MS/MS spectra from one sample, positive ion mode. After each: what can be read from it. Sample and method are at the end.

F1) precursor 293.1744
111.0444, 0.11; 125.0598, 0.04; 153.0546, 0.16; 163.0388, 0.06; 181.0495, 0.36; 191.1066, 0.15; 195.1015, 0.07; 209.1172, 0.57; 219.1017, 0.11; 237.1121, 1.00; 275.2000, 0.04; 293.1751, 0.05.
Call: Likely formula C17H24O4 ([M+H]+, ion C17H25O4+). Confidence 0.82. tR 10.0 min.
Peaks:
  111.0444 = C6H7O2+
  125.0598 = C7H9O2+
  153.0546 = C8H9O3+
  163.0388 = C9H7O3+
  181.0495 = C9H9O4+
  191.1066 = C12H15O2+
  195.1015 = C11H15O3+ loss of C6H10O
  209.1172 = C12H17O3+ loss of C5H8O
  219.1017 = C13H15O3+ loss of C4H10O
  237.1121 = C13H17O4+ loss of C4H8
  293.1751 = C17H25O4+ (precursor)

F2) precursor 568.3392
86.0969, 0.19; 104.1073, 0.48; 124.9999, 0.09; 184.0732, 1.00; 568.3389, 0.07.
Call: Fragments are those of a lysophosphatidylcholine. Mass fits LPC 22:6, C30H50NO7P, as [M+H]+. tR 10.1 min.
Peaks:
  86.0969 = C5H12N+
  104.1073 = C5H14NO+
  124.9999 = C2H6O4P+
  184.0732 = C5H15NO4P+
  568.3389 = C30H51NO7P+ (precursor)

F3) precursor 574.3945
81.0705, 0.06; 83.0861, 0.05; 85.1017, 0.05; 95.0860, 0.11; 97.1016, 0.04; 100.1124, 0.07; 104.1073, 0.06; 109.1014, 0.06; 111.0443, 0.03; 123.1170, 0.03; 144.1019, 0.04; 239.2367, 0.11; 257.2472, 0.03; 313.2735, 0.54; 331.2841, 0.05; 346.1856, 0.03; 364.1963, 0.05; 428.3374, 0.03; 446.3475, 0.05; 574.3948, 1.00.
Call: Formula C30H55NO9 ([M+H]+), rings plus double bonds: 4. No structure assigned. tR 10.2 min.
Peaks:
  81.0705 = C6H9+
  83.0861 = C6H11+
  85.1017 = C6H13+
  95.0860 = C7H11+
  97.1016 = C7H13+
  100.1124 = C6H14N+
  104.1073 = C5H14NO+
  109.1014 = C8H13+
  111.0443 = C6H7O2+
  123.1170 = C9H15+
  144.1019 = C7H14NO2+
  239.2367 = C16H31O+
  257.2472 = C16H33O2+
  313.2735 = C19H37O3+
  331.2841 = C19H39O4+
  364.1963 = C16H30NO8+
  428.3374 = C24H46NO5+
  446.3475 = C24H48NO6+
  574.3948 = C30H56NO9+ (precursor)

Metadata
Source given for the study: environmental samples
Instrument: Q Exactive
Preparation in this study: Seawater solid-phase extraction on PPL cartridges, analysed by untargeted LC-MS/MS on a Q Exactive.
Material: coastal sea water DOM
Extract: PPL solid-phase extraction
Data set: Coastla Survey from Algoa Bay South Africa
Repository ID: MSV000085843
